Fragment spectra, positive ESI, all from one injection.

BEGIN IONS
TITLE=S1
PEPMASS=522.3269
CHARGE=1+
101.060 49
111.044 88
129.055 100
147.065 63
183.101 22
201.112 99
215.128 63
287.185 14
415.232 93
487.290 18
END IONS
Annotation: C25H48NO10+; most likely C25H44O10 as [M+NH4]+. No structure assigned. Retention 534 s.
Fragment ions: 101.060: C5H9O2+; 111.044: C6H7O2+; 129.055: C6H9O3+; 147.065: C6H11O4+; 183.101: C10H15O3+; 201.112: C10H17O4+; 215.128: C11H19O4+; 287.185: C15H27O5+; 487.290: C25H43O9+ loss of H2O + NH3

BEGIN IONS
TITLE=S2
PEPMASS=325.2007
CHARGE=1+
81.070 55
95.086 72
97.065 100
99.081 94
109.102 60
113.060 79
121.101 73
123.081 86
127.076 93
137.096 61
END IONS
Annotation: Tentative composition C18H29O5+. Retention 537 s.
Fragment ions: 81.070: C6H9+; 95.086: C7H11+; 97.065: C6H9O+; 99.081: C6H11O+; 109.102: C8H13+; 113.060: C6H9O2+; 121.101: C9H13+; 123.081: C8H11O+; 127.076: C7H11O2+; 137.096: C9H13O+

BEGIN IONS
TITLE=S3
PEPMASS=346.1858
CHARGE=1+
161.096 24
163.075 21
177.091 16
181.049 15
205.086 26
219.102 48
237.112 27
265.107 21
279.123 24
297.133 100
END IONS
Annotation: C16H28NO7+; most likely C16H24O7 as [M+NH4]+. No structure assigned. Retention 538 s.
Fragment ions: 161.096: C11H13O+; 163.075: C10H11O2+; 177.091: C11H13O2+; 181.049: C9H9O4+; 219.102: C13H15O3+; 237.112: C13H17O4+; 265.107: C14H17O5+ loss of C2H11NO2; 279.123: C15H19O5+ loss of CH9NO2; 297.133: C15H21O6+ loss of CH7NO

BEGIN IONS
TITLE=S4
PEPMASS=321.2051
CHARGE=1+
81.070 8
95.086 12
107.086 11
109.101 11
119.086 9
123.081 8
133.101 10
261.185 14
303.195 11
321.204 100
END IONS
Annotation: Not annotated. Retention 538 s.

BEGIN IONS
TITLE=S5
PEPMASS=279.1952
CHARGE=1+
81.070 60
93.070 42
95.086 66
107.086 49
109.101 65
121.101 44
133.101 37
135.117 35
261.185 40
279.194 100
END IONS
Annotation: Not annotated. Retention 539 s.

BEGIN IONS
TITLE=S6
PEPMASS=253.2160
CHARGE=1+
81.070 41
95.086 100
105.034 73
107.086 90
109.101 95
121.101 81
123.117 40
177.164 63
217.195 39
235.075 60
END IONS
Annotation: Composition C16H29O2+; not identified further. Retention 540 s.
Fragment ions: 81.070: C6H9+; 95.086: C7H11+; 107.086: C8H11+; 109.101: C8H13+; 121.101: C9H13+; 123.117: C9H15+; 177.164: C13H21+ loss of C3H8O2; 217.195: C16H25+ loss of 2 H2O

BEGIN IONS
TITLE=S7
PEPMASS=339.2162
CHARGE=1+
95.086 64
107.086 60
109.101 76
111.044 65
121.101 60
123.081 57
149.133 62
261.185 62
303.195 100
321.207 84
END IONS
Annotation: C19H31O5+; most likely C19H30O5 as [M+H]+. No structure assigned. Retention 541 s.
Fragment ions: 95.086: C7H11+; 107.086: C8H11+; 109.101: C8H13+; 111.044: C6H7O2+; 121.101: C9H13+; 123.081: C8H11O+; 149.133: C11H17+; 261.185: C17H25O2+ loss of C2H6O3; 303.195: C19H27O3+ loss of 2 H2O; 321.207: C19H29O4+ loss of H2O

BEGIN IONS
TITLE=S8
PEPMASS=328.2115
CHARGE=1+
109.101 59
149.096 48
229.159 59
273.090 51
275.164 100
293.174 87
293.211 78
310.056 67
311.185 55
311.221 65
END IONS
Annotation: C17H30NO5+; most likely C17H26O5 as [M+NH4]+. No structure assigned. Retention 541 s.
Fragment ions: 109.101: C8H13+; 149.096: C10H13O+; 229.159: C16H21O+ loss of CH9NO4; 275.164: C17H23O3+ loss of 2 H2O + NH3; 293.174: C17H25O4+ loss of H2O + NH3; 311.185: C17H27O5+ loss of NH3

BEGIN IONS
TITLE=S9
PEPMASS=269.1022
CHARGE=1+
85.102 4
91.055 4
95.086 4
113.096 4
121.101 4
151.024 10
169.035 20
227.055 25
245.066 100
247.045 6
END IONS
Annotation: Not annotated. Retention 543 s.

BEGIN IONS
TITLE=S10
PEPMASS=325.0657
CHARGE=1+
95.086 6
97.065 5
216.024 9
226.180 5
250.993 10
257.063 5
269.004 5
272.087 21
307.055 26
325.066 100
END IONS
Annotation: C16H18ClO3S+; most likely C16H17ClO3S as [M+H]+. No structure assigned. Retention 544 s.
Fragment ions: 95.086: C7H11+; 97.065: C6H9O+; 216.024: C12H8O2S+•; 250.993: C12H8ClO2S+ loss of C4H10O; 257.063: C15H13O2S+ loss of CH5ClO; 269.004: C12H10ClO3S+ loss of C4H8; 272.087: C16H16O2S+•; 307.055: C16H16ClO2S+ loss of H2O; 325.066: C16H18ClO3S+ precursor

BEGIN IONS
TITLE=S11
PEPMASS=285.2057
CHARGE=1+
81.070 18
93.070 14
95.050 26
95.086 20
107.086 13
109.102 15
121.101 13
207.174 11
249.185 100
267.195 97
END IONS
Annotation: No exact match. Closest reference: FA 18:2;O3 ([M+H-H2O]+ 311.2217), shifted by -26.0157 (-C2H2). (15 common, 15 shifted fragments) That gives C16H29O4+. The scaffold is a hypothesis. Retention 546 s.
Fragment ions: 81.070: C6H9+; 93.070: C7H9+; 95.050: C6H7O+; 95.086: C7H11+; 107.086: C8H11+; 109.102: C8H13+; 121.101: C9H13+; 249.185: C16H25O2+ loss of 2 H2O; 267.195: C16H27O3+ loss of H2O

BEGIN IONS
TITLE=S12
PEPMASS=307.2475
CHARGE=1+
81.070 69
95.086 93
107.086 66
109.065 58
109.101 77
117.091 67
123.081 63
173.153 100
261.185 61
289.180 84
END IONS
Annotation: C16H35O5+; most likely C16H34O5 as [M+H]+. No structure assigned. Retention 546 s.
Candidates for C16H34O5 [M+H]+, with the chance of each: CCCCOCC(C)OCC(C)OCC(C)OCC(C)O (9%); 2-[2-[2-(2-butoxypropoxy)propoxy]propoxy]propan-1-ol, CCCCOC(C)COC(C)COC(C)COC(C)CO (3%); other (88%)
Fragment ions: 81.070: C6H9+; 95.086: C7H11+; 107.086: C8H11+; 109.065: C7H9O+; 109.101: C8H13+; 117.091: C6H13O2+; 123.081: C8H11O+; 173.153: C10H21O2+

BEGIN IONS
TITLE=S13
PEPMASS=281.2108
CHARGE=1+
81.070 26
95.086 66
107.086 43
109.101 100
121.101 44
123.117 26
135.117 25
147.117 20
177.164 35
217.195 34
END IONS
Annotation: Composition C17H29O3+; not identified further. Retention 548 s.
Fragment ions: 81.070: C6H9+; 95.086: C7H11+; 107.086: C8H11+; 109.101: C8H13+; 121.101: C9H13+; 123.117: C9H15+; 135.117: C10H15+; 147.117: C11H15+; 177.164: C13H21+; 217.195: C16H25+ loss of CH2O2 + H2O

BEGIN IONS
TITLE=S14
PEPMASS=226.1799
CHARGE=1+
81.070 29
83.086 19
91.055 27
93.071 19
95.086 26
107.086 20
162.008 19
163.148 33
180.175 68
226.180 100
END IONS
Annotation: Composition C13H24NO2+; not identified further. Retention 548 s.
Candidates, with the chance of each: 13-amino-13-oxotridecanoic acid, NC(=O)CCCCCCCCCCCC(=O)O as [M+H-H2O]+ (in silico) (7%); 12-cyanododecanoic acid, N#CCCCCCCCCCCCC(=O)O as [M+H]+ (4%); other (89%)
Fragment ions: 81.070: C6H9+; 83.086: C6H11+; 91.055: C7H7+; 93.071: C7H9+; 95.086: C7H11+; 107.086: C8H11+; 163.148: C12H19+ loss of CH5NO2; 180.175: C12H22N+ loss of CH2O2; 226.180: C13H24NO2+ precursor

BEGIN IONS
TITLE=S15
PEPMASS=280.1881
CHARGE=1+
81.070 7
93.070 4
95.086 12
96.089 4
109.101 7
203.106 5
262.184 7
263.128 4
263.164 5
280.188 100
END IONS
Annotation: C14H27NNaO3+; most likely C14H27NO3 as [M+Na]+. No structure assigned. Likely class: Fatty Acyls. Another ion of the same compound would help confirm this. Retention 548 s.
Fragment ions: 81.070: C6H9+; 93.070: C7H9+; 95.086: C7H11+; 109.101: C8H13+; 280.188: C14H27NNaO3+ precursor

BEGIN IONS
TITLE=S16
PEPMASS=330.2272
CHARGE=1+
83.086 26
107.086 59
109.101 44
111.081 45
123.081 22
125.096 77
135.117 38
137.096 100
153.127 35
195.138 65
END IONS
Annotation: Composition C17H32NO5+; not identified further. Retention 551 s.
Fragment ions: 83.086: C6H11+; 107.086: C8H11+; 109.101: C8H13+; 111.081: C7H11O+; 123.081: C8H11O+; 125.096: C8H13O+; 135.117: C10H15+; 137.096: C9H13O+; 153.127: C10H17O+; 195.138: C12H19O2+

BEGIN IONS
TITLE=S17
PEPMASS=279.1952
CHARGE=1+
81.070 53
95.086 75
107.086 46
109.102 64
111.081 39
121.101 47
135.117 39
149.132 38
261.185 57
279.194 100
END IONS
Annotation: Unknown. Retention 552 s.

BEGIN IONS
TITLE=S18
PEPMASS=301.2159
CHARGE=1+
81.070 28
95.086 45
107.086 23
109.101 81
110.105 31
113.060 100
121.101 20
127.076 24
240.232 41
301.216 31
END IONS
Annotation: Composition C20H29O2+; not identified further. Retention 552 s.
Fragment ions: 81.070: C6H9+; 95.086: C7H11+; 107.086: C8H11+; 109.101: C8H13+; 113.060: C6H9O2+; 121.101: C9H13+; 127.076: C7H11O2+; 301.216: C20H29O2+ precursor

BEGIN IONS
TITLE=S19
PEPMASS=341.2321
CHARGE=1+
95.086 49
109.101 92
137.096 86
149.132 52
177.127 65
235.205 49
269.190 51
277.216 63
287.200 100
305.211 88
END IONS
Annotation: Composition C19H33O5+; not identified further. Retention 553 s.
Fragment ions: 95.086: C7H11+; 109.101: C8H13+; 137.096: C9H13O+; 149.132: C11H17+; 177.127: C12H17O+; 235.205: C16H27O+; 269.190: C19H25O+ loss of H8O4; 277.216: C18H29O2+ loss of CH2O2 + H2O; 287.200: C19H27O2+ loss of 3 H2O; 305.211: C19H29O3+ loss of 2 H2O

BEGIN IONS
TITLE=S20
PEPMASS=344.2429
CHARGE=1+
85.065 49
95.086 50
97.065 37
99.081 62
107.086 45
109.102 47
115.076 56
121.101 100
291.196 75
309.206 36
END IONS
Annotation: Composition C18H34NO5+; not identified further. Retention 553 s.
Fragment ions: 85.065: C5H9O+; 95.086: C7H11+; 97.065: C6H9O+; 99.081: C6H11O+; 107.086: C8H11+; 109.102: C8H13+; 115.076: C6H11O2+; 121.101: C9H13+; 291.196: C18H27O3+ loss of 2 H2O + NH3; 309.206: C18H29O4+ loss of H2O + NH3

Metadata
Source given for the study: environmental samples
Instrument: Q Exactive
Material: seawater dissolved organic matter
Extract: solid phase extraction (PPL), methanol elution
Depth (m): 12
Method: C18 reverse phase, Q Exactive
Setting: nearshore
Title: DOM samples from Aruba 2019
